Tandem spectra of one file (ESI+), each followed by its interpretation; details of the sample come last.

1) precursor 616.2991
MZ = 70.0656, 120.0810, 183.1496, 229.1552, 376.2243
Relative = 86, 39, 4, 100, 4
assignment = C4H8N+, C8H10N+, -, C11H21N2O3+, -
Annotation: Likely formula C30H41N5O9 ([M+H]+, ion C30H42N5O9+). tR 450 s.
Structure candidates for C30H41N5O9 [M+H]+, most likely first: CCC(C)C(NC(=O)C1CCCN1C(=O)C(Cc1ccccc1)NC(=O)C(CCC(=O)O)NC(=O)C1CCC(=O)N1)C(=O)O (in silico) (0.12); CC(C)CC(NC(=O)C1CCCN1C(=O)C(Cc1ccccc1)NC(=O)C(CCC(=O)O)NC(=O)C1CCC(=O)N1)C(=O)O (in silico) (0.09); other (0.79)

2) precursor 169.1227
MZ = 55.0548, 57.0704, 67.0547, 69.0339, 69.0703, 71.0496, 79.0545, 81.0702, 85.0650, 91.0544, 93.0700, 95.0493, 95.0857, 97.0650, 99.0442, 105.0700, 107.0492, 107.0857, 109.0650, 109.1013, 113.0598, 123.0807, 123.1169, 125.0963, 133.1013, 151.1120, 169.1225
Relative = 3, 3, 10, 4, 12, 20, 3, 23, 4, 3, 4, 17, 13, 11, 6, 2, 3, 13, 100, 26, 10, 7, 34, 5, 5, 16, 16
assignment = -, -, C5H7+, -, C5H9+, C4H7O+ loss of C6H10O, -, C6H9+ loss of C4H8O2, C5H9O+ loss of C5H8O, -, -, C6H7O+ loss of C4H10O, C7H11+ loss of C3H6O2, C6H9O+ loss of C4H8O, C5H7O2+ loss of C5H10, -, -, C8H11+ loss of C2H6O2, C7H9O+ loss of C3H8O, C8H13+ loss of C2H4O2, C6H9O2+ loss of C4H8, C8H11O+ loss of C2H6O, C9H15+ loss of CH2O2, C8H13O+ loss of C2H4O, C10H13+ loss of 2 H2O, C10H15O+ loss of H2O, precursor
Annotation: Ion formula C10H17O2+; adduct and structure open. tR 451 s.

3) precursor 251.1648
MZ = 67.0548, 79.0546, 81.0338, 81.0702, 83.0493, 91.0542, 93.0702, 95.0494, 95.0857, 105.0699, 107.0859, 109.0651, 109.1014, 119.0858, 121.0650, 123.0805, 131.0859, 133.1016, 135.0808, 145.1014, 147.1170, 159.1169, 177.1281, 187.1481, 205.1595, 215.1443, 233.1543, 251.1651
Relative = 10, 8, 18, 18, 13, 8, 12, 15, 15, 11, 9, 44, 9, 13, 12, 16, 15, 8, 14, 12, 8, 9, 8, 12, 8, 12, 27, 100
assignment = C5H7+, C6H7+, C5H5O+, C6H9+, C5H7O+, C7H7+, C7H9+, C6H7O+, C7H11+, C8H9+, C8H11+, C7H9O+, C8H13+, C9H11+, C8H9O+, C8H11O+, C10H11+, C10H13+, C9H11O+, C11H13+, C11H15+, C12H15+ loss of C3H8O3, C12H17O+ loss of C3H6O2, C14H19+ loss of CH2O2 + H2O, C14H21O+ loss of CH2O2, C15H19O+ loss of 2 H2O, C15H21O2+ loss of H2O, precursor
Annotation: Ion formula C15H23O3+; adduct and structure open. tR 451 s.

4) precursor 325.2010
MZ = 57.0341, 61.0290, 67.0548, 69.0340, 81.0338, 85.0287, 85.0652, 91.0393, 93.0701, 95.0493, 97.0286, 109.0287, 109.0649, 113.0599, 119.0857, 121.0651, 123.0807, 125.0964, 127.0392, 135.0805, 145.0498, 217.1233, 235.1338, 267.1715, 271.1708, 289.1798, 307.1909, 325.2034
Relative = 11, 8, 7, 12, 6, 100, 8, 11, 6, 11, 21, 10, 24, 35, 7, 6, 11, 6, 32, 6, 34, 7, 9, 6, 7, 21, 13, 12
assignment = C3H5O+, C2H5O2+, C5H7+, C4H5O+, C5H5O+, C4H5O2+, C5H9O+, C3H7O3+, C7H9+, C6H7O+, C5H5O2+, C6H5O2+, C7H9O+, C6H9O2+, C9H11+, C8H9O+, C8H11O+, C8H13O+, C6H7O3+, C9H11O+, C6H9O4+, -, C14H19O3+ loss of C4H10O2, -, -, C18H25O3+ loss of 2 H2O, C18H27O4+ loss of H2O, precursor
Annotation: Ion formula C18H29O5+; adduct and structure open. tR 451 s.

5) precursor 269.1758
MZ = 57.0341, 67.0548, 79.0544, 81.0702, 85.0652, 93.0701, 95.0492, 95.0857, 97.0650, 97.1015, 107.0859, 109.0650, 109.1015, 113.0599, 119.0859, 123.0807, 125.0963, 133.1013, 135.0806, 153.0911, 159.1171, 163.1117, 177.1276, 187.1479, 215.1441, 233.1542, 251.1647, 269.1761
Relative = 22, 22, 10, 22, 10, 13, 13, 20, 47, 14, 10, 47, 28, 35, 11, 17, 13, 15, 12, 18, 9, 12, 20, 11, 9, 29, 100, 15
assignment = C3H5O+, C5H7+, C6H7+, C6H9+, C5H9O+, C7H9+, C6H7O+, C7H11+, C6H9O+, C7H13+, C8H11+, C7H9O+, C8H13+, C6H9O2+, C9H11+, C8H11O+, C8H13O+, C10H13+, C9H11O+, C9H13O2+, C12H15+, C11H15O+, C12H17O+ loss of C3H8O3, C14H19+ loss of CH6O4, C15H19O+ loss of 3 H2O, C15H21O2+ loss of 2 H2O, C15H23O3+ loss of H2O, precursor
Annotation: Ion formula C15H25O4+; adduct and structure open. tR 452 s.

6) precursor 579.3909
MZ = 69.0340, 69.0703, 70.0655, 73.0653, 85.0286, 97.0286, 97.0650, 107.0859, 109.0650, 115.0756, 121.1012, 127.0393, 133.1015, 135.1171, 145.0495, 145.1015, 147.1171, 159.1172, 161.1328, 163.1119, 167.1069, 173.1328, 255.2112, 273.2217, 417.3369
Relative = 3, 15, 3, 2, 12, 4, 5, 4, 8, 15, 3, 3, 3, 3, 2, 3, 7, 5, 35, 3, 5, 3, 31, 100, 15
assignment = -, C5H9+, -, -, C4H5O2+, C5H5O2+, -, C8H11+, -, C6H11O2+, C9H13+, C6H7O3+, C10H13+, -, C6H9O4+, C11H13+, C11H15+, C12H15+, C12H17+, -, -, C13H17+, C19H27+, C19H29O+, -
Annotation: C33H54O8, [M+H]+: Timosaponin a1 or an isomer (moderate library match). C12(CCC(C)CO1)OC1CC3C4CCC5CC(OC6OC(CO)C(O)C(O)C6O)CCC5(C)C4CCC3(C)C1C2C. Belongs to Steroids and steroid derivatives. tR 453 s.

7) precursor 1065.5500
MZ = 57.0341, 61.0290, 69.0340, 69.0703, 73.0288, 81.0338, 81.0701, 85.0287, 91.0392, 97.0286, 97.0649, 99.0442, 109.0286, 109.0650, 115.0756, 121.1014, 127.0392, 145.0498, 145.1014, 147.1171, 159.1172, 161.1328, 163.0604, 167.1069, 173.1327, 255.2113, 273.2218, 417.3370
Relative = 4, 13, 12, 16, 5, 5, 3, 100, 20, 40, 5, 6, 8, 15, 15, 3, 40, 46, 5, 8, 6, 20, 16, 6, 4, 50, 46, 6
assignment = -, -, -, -, C3H5O2+, C5H5O+, C6H9+, C4H5O2+, C3H7O3+, C5H5O2+, C6H9O+, C5H7O2+, C6H5O2+, C7H9O+, C6H11O2+, C9H13+, C6H7O3+, C6H9O4+, C11H13+, C11H15+, C12H15+, C12H17+, C6H11O5+, C10H15O2+, C13H17+, C19H27+, C19H29O+, C27H45O3+
Annotation: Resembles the [M+H]+ spectrum of Shatavarin I (CC(CCC1(O)OC2CC3C4CCC5CC(OC6OC(CO)C(OC7OC(C)C(O)C(O)C7O)C(O)C6OC6OC(CO)C(O)C(O)C6O)CCC5(C)C4CCC3(C)C2C1C)COC1OC(CO)C(O)C(O)C1O, m/z 1067.5633); the precursor differs by -H2. That gives C51H84O23 ([M+H]+). The scaffold is a hypothesis. tR 453 s.

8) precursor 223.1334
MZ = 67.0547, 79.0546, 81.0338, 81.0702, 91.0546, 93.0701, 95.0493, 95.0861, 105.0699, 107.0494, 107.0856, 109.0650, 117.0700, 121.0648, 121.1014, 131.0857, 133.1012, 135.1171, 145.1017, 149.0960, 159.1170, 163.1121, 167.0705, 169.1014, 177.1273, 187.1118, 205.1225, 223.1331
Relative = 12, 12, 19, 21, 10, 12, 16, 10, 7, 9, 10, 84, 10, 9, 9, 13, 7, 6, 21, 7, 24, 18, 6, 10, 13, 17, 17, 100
assignment = C5H7+, C6H7+, C5H5O+, C6H9+, C7H7+, C7H9+, C6H7O+, C7H11+, C8H9+, C7H7O+, C8H11+, C7H9O+, C9H9+, C8H9O+, C9H13+, C10H11+ loss of C3H8O3, C10H13+ loss of C3H6O3, C10H15+ loss of C3H4O3, C11H13+ loss of C2H6O3, C10H13O+ loss of C3H6O2, C12H15+ loss of CH2O2 + H2O, C11H15O+ loss of C2H4O2, C9H11O3+ loss of C4H8, C13H13+ loss of 3 H2O, C12H17O+ loss of CH2O2, C13H15O+ loss of 2 H2O, C13H17O2+ loss of H2O, precursor
Annotation: Ion formula C13H19O3+; adduct and structure open. tR 456 s.

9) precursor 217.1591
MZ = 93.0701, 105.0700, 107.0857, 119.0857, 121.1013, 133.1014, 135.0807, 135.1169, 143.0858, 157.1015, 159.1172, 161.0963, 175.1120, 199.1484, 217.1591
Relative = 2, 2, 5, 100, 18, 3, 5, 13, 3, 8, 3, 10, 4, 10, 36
assignment = -, -, C8H11+, C9H11+ loss of C6H10O, C9H13+ loss of C6H8O, -, C9H11O+ loss of C6H10, C10H15+ loss of C5H6O, -, C12H13+ loss of C3H8O, -, C11H13O+ loss of C4H8, C12H15O+ loss of C3H6, C15H19+ loss of H2O, precursor
Annotation: Ion formula C15H21O+; adduct and structure open. Likely class: Prenol lipids. tR 462 s.

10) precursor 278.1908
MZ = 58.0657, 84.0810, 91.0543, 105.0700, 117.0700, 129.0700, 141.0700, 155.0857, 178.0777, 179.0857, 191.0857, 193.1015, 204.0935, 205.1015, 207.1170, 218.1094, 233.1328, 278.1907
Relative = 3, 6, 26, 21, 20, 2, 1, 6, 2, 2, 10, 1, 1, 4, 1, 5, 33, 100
assignment = C3H8N+ dimethyliminium, C5H10N+, C7H7+ benzyl/tropylium, C8H9+, C9H9+, C10H9+, -, C12H11+, -, C14H11+ loss of C6H13N, C15H11+ loss of C5H13N, C15H13+ loss of C5H11N, -, C16H13+ loss of C4H11N, -, C17H14+•, C18H17+ loss of C2H7N, precursor
Annotation: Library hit: Amitriptyline; C20H23N; [M+H]+; c12ccccc1CCc1ccccc1C2=CCCN(C)C. Stereochemistry is not determined. (Dibenzocycloheptenes). tR 462 s.

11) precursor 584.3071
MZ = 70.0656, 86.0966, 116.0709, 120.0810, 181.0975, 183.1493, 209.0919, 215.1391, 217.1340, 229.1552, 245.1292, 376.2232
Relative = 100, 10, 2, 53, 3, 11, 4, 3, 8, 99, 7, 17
assignment = C4H8N+, C5H12N+, -, C8H10N+, -, C10H19N2O+, -, -, C13H17N2O+, C11H21N2O3+, C14H17N2O2+, C20H30N3O4+
Annotation: Likely formula C30H41N5O7 ([M+H]+, ion C30H42N5O7+). Likely class: Polypeptides. tR 462 s.
Structure candidates for C30H41N5O7 [M+H]+, most likely first: CCC(C)C(NC(=O)C1CCCN1C(=O)C(Cc1ccccc1)NC(=O)C1CCCN1C(=O)C1CCC(=O)N1)C(=O)O (in silico) (0.11); CC(C)CC(NC(=O)C1CCCN1C(=O)C(Cc1ccccc1)NC(=O)C1CCCN1C(=O)C1CCC(=O)N1)C(=O)O (in silico) (0.03); other (0.86)

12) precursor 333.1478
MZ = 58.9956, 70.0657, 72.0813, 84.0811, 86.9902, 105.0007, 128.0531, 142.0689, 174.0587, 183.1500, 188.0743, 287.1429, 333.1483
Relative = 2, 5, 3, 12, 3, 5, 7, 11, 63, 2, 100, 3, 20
assignment = -, C4H8N+, -, C5H10N+, -, C3H5O2S+, C6H10NS+, C7H12NS+, C7H12NO2S+, -, C8H14NO2S+, -, precursor
Annotation: Likely formula C14H24N2O5S ([M+H]+, ion C14H25N2O5S+). Likely class: Carboxylic acids and derivatives. tR 464 s.

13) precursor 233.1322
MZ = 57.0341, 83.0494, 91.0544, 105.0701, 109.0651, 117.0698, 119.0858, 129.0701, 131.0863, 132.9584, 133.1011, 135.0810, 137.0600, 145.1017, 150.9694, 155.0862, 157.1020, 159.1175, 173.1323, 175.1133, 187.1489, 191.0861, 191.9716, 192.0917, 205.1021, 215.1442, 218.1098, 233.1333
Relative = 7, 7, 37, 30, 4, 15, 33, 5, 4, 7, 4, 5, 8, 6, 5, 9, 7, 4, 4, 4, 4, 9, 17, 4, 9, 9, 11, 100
assignment = -, -, C7H7+, C8H9+, -, C9H9+, C9H11+, C10H9+, C10H11+, -, C10H13+, -, -, C11H13+ loss of C7H4, -, C12H11+ loss of C6H6, C12H13+ loss of C6H4, -, -, -, -, C15H11+ loss of C3H6, -, -, C16H13+ loss of C2H4, -, C17H14+•, precursor
Annotation: Ion formula C18H17+; adduct and structure open. tR 468 s.

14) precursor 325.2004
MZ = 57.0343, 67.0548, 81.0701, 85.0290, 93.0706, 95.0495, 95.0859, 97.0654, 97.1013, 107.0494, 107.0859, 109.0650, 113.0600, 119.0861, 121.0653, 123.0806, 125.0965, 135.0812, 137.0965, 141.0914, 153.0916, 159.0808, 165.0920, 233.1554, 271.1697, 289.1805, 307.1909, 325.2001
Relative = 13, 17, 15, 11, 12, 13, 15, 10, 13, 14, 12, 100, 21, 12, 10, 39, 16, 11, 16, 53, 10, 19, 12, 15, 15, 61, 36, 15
assignment = C3H5O+, C5H7+, C6H9+, C4H5O2+, C7H9+, C6H7O+, C7H11+, C6H9O+, C7H13+, C7H7O+, C8H11+, C7H9O+, C6H9O2+, C9H11+, C8H9O+, C8H11O+, C8H13O+, C9H11O+, C9H13O+, C8H13O2+, C9H13O2+, C11H11O+, C10H13O2+, -, C18H23O2+ loss of 3 H2O, C18H25O3+ loss of 2 H2O, C18H27O4+ loss of H2O, precursor
Annotation: Ion formula C18H29O5+; adduct and structure open. tR 473 s.

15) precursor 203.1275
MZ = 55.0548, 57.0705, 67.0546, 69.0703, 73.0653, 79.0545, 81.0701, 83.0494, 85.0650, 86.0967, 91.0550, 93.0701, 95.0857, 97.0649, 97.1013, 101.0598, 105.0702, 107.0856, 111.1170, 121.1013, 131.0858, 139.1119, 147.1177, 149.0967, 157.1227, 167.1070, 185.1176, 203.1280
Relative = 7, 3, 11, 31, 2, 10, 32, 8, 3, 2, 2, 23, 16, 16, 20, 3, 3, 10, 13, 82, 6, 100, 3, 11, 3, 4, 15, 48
assignment = C4H7+, -, C5H7+, C5H9+, -, C6H7+, C6H9+, C5H7O+, -, -, -, C7H9+, C7H11+, C6H9O+, C7H13+, -, -, C8H11+ loss of C2H8O4, C8H15+ loss of C2H4O4, C9H13+ loss of CH6O4, C10H11+ loss of H8O4, C9H15O+ loss of CH2O2 + H2O, -, C10H13O+ loss of 3 H2O, -, -, -, precursor
Annotation: Level 2: Sebacic acid | C10H18O4 | [M+H]+ | O=C(O)CCCCCCCCC(=O)O Lipid shorthand: FA 10:1;O2. Class: Fatty Acyls. tR 474 s.

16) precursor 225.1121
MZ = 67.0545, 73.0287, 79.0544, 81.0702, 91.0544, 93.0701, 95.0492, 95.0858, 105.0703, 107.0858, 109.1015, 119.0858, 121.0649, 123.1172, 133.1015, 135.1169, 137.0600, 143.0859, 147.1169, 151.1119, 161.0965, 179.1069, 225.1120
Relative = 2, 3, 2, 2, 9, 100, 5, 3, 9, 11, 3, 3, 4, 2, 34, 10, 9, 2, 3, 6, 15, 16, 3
assignment = -, -, -, -, C7H7+, C7H9+, C6H7O+, -, C8H9+, C8H11+, -, -, -, -, C10H13+ loss of C2H4O4, C10H15+ loss of C2H2O4, C8H9O2+ loss of C4H8O2, -, -, C10H15O+ loss of C2H2O3, C11H13O+ loss of CH2O2 + H2O, C11H15O2+ loss of CH2O2, precursor
Annotation: Ion formula C12H17O4+; adduct and structure open. tR 478 s.

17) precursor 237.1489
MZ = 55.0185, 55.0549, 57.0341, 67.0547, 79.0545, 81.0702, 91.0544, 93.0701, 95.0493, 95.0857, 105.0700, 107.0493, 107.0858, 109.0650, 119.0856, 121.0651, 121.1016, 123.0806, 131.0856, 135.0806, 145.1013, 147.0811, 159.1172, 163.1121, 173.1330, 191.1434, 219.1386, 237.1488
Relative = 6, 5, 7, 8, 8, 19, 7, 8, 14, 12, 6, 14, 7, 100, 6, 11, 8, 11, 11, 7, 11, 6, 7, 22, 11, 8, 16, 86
assignment = C3H3O+, C4H7+, C3H5O+, C5H7+, C6H7+, C6H9+, C7H7+, C7H9+, C6H7O+, C7H11+, C8H9+, C7H7O+, C8H11+, C7H9O+, C9H11+, C8H9O+, C9H13+, C8H11O+, C10H11+, C9H11O+, C11H13+ loss of C3H8O3, C10H11O+ loss of C4H10O2, C12H15+ loss of C2H6O3, C11H15O+ loss of C3H6O2, C13H17+ loss of CH2O2 + H2O, C13H19O+ loss of CH2O2, C14H19O2+ loss of H2O, precursor
Annotation: Ion formula C14H21O3+; adduct and structure open. tR 480 s.

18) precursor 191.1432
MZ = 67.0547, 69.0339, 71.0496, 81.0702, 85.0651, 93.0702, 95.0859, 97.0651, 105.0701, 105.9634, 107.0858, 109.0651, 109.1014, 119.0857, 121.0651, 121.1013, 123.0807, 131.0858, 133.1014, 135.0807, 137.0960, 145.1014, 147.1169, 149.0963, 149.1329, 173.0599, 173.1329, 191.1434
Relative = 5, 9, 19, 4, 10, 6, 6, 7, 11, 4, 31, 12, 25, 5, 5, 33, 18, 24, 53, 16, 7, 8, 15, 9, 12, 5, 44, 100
assignment = C5H7+, C4H5O+, C4H7O+, C6H9+, C5H9O+, C7H9+ loss of C6H10O, C7H11+ loss of C6H8O, C6H9O+ loss of C7H10, C8H9+ loss of C5H10O, -, C8H11+ loss of C5H8O, C7H9O+ loss of C6H10, C8H13+ loss of C5H6O, C9H11+ loss of C4H8O, C8H9O+ loss of C5H10, C9H13+ loss of C4H6O, C8H11O+ loss of C5H8, C10H11+ loss of C3H8O, C10H13+ loss of C3H6O, C9H11O+ loss of C4H8, C9H13O+ loss of C4H6, C11H13+ loss of C2H6O, C11H15+ loss of C2H4O, C10H13O+ loss of C3H6, C11H17+ loss of C2H2O, -, C13H17+ loss of H2O, precursor
Annotation: Ion formula C13H19O+; adduct and structure open. tR 483 s.

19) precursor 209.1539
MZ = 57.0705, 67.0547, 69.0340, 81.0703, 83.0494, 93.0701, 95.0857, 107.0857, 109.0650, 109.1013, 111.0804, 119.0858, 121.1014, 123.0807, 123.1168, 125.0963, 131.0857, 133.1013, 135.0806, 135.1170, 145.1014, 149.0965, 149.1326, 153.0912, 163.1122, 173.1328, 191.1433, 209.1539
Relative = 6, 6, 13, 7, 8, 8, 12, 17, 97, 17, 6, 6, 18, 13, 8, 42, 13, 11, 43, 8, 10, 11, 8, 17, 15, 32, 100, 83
assignment = C4H9+, C5H7+, C4H5O+, C6H9+, C5H7O+, C7H9+, C7H11+, C8H11+, C7H9O+, C8H13+, C7H11O+ loss of C6H10O, C9H11+ loss of C4H10O2, C9H13+ loss of C4H8O2, C8H11O+ loss of C5H10O, C9H15+ loss of C4H6O2, C8H13O+ loss of C5H8O, C10H11+ loss of C3H10O2, C10H13+ loss of C3H8O2, C9H11O+ loss of C4H10O, C10H15+ loss of C3H6O2, C11H13+ loss of C2H8O2, C10H13O+ loss of C3H8O, C11H17+ loss of C2H4O2, C9H13O2+ loss of C4H8, C11H15O+ loss of C2H6O, C13H17+ loss of 2 H2O, C13H19O+ loss of H2O, precursor
Annotation: Ion formula C13H21O2+; adduct and structure open. tR 485 s.

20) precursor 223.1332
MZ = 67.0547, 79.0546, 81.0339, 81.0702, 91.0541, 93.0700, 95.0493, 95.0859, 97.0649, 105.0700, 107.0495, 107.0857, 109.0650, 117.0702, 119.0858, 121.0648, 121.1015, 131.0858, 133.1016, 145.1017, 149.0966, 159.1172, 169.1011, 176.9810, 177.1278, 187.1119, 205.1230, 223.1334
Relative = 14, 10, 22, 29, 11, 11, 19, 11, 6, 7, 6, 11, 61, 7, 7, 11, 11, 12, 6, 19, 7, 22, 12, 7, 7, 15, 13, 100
assignment = C5H7+, C6H7+, C5H5O+, C6H9+, C7H7+, C7H9+, C6H7O+, C7H11+, C6H9O+, C8H9+, C7H7O+, C8H11+, C7H9O+, C9H9+, C9H11+, C8H9O+, C9H13+, C10H11+ loss of C3H8O3, C10H13+ loss of C3H6O3, C11H13+ loss of C2H6O3, C10H13O+ loss of C3H6O2, C12H15+ loss of CH2O2 + H2O, C13H13+ loss of 3 H2O, -, C12H17O+ loss of CH2O2, C13H15O+ loss of 2 H2O, C13H17O2+ loss of H2O, precursor
Annotation: Ion formula C13H19O3+; adduct and structure open. tR 488 s.

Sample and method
Source given for the study: 818|Bacteroides thetaiotaomicron
Acquired on: Q Exactive
Sample: time: 0 h; method: C18 reverse phase, positive mode, Q Exactive; medium: PSB; treatment: Pickles extract; extract: C18 SPE, methanol-water (1:1)
Title: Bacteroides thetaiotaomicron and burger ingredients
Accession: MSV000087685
